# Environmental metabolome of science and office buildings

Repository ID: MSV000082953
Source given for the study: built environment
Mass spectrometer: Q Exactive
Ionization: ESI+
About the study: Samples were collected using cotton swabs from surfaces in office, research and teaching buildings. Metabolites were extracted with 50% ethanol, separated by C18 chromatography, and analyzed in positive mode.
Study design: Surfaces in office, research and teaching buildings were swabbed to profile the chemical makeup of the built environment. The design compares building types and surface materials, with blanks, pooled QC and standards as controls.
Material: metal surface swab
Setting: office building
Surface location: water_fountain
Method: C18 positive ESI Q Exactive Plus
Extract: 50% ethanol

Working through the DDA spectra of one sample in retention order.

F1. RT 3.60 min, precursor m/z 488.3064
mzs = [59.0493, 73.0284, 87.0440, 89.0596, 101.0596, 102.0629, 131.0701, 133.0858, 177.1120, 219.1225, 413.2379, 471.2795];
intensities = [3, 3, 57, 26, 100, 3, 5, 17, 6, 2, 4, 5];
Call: Ion C21H46NO11+, likely [M+NH4]+ of C21H42O11; structure open.

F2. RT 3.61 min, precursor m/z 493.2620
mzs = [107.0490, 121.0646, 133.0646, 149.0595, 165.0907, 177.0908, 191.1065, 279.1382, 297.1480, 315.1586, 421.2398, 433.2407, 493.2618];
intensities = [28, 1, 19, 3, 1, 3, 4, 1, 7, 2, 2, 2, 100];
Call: Ion C21H42NaO11+, likely [M+Na]+ of C21H42O11; structure open. This ion alone may not settle the call.

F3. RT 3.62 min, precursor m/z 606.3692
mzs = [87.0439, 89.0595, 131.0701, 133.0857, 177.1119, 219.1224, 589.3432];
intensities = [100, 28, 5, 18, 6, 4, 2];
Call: Ion C26H56NO14+, likely [M+NH4]+ of C26H52O14; structure open. Likely class: Carboxylic acids and derivatives.
Ranked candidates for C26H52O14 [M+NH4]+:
  0.23 CC(=O)OCCOCCOCCOCCOCCOCCOCCOCCOCCOCCOCCOCCO (in silico)
  0.77 not listed

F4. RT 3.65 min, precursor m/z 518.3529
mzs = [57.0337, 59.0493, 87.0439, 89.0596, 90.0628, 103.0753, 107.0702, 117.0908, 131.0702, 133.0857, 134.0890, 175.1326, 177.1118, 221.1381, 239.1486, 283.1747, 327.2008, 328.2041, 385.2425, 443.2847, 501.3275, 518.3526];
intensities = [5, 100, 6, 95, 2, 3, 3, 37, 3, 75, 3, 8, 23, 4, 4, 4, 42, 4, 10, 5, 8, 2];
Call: Ion C23H52NO11+, likely [M+NH4]+ of C23H48O11; structure open.
Ranked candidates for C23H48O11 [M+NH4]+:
  0.16 CC(CO)OCC(C)OCC(C)OCCOCCOCCOCCOCCOCCOCCO (in silico)
  0.84 not listed

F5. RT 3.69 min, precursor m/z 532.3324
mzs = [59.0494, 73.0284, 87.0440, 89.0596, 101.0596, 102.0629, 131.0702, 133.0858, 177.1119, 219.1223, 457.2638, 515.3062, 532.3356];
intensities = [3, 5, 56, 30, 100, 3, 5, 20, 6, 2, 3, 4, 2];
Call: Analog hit: undecaethylene glycol | OCCOCCOCCOCCOCCOCCOCCOCCOCCOCCOCCO | [M+NH4]+ | delta +12.0000 | +C. Formula C23H46O12, [M+NH4]+. Treat the relationship as a lead only.

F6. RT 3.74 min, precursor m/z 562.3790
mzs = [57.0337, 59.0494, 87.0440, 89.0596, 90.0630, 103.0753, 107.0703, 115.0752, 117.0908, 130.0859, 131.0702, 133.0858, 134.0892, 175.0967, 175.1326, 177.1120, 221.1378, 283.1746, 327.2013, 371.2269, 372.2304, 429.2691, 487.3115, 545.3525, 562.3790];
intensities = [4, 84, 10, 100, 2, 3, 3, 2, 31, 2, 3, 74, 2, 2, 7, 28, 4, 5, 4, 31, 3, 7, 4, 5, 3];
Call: Ion C25H56NO12+, likely [M+NH4]+ of C25H52O12; structure open.
Ranked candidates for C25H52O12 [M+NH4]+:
  0.13 CC(CO)OCC(C)OCC(C)OCCOCCOCCOCCOCCOCCOCCOCCO (in silico)
  0.87 not listed

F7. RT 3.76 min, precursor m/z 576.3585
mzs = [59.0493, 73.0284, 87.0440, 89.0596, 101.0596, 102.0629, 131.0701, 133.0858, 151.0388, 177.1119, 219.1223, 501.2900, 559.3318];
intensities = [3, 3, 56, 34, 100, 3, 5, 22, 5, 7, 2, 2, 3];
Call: Main product ions: 101.0596 C5H9O2+, 87.0440 C4H7O2+. Ion C25H54NO13+, likely [M+NH4]+ of C25H50O13; structure open.
Ranked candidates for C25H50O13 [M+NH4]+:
  0.07 COC(=O)CCCOCCOCCOCCOCCOCCOCCOCCOCCOCCOCCO (in silico)
  0.05 CCOC(=O)CCOCCOCCOCCOCCOCCOCCOCCOCCOCCOCCO
  0.03 COCCOCCOCCOCCOCCOCCOCCOCCOCCOCCOCCC(=O)OC
  0.85 not listed

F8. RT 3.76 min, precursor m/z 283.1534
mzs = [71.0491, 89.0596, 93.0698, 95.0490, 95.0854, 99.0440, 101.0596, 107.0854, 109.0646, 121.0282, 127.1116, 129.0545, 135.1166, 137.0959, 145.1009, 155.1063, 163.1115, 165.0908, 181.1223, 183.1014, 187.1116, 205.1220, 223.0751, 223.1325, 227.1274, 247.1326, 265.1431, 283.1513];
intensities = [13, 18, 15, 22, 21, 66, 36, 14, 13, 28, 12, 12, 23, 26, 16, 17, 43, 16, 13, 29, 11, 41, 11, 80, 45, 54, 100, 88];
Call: No confident match or formula.

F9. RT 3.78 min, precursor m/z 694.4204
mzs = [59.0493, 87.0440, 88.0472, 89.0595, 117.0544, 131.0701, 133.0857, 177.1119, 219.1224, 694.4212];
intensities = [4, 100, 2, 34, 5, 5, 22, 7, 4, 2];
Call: Ion C30H64NO16+, likely [M+NH4]+ of C30H60O16; structure open.
Ranked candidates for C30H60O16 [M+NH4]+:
  0.18 CC(=O)OCCOCCOCCOCCOCCOCCOCCOCCOCCOCCOCCOCCOCCOCCO (in silico)
  0.82 not listed

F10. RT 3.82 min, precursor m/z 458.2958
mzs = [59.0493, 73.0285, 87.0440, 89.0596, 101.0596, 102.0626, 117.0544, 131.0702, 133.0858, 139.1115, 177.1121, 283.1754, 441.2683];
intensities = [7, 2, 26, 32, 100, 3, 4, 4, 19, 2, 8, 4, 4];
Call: Assigned ions: 177.1121 C8H17O4+, 101.0596 C5H9O2+, 89.0596 C4H9O2+, 87.0440 C4H7O2+. Ion C20H44NO10+, likely [M+NH4]+ of C20H40O10; structure open.

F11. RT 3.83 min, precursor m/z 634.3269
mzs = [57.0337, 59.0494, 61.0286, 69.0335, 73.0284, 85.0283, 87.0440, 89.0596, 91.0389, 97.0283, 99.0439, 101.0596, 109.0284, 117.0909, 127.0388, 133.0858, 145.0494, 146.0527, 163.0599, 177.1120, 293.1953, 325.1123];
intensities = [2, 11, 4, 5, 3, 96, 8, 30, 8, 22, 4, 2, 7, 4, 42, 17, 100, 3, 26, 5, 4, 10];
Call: Ion C26H52NO16+, likely [M+NH4]+ of C26H48O16; structure open.
Ranked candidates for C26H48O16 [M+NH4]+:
  0.09 CCCCCCCCOC1OC(COC2OC(COC3OC(CO)C(O)C(O)C3O)C(O)C(O)C2O)C(O)C(O)C1O
  0.07 CCCCCCCCOC1OC(COC2OC(CO)C(O)C(O)C2O)C(O)C(OC2OC(CO)C(O)C(O)C2O)C1O
  0.04 CCCCCCCCOC1OC(CO)C(OC2OC(CO)C(OC3OC(CO)C(O)C(O)C3O)C(O)C2O)C(O)C1O
  0.80 not listed

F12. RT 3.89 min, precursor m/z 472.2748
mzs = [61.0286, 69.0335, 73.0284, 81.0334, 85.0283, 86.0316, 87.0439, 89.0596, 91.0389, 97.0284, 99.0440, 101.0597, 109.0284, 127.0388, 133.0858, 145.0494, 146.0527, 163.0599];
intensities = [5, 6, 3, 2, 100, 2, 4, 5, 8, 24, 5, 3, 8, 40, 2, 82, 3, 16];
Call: Ion C20H42NO11+, likely [M+NH4]+ of C20H38O11; structure open. Likely class: Fatty Acyls.
Ranked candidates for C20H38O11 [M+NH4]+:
  0.18 CCCCCCCCOC1OC(CO)C(OC2OC(CO)C(O)C(O)C2O)C(O)C1O
  0.82 not listed
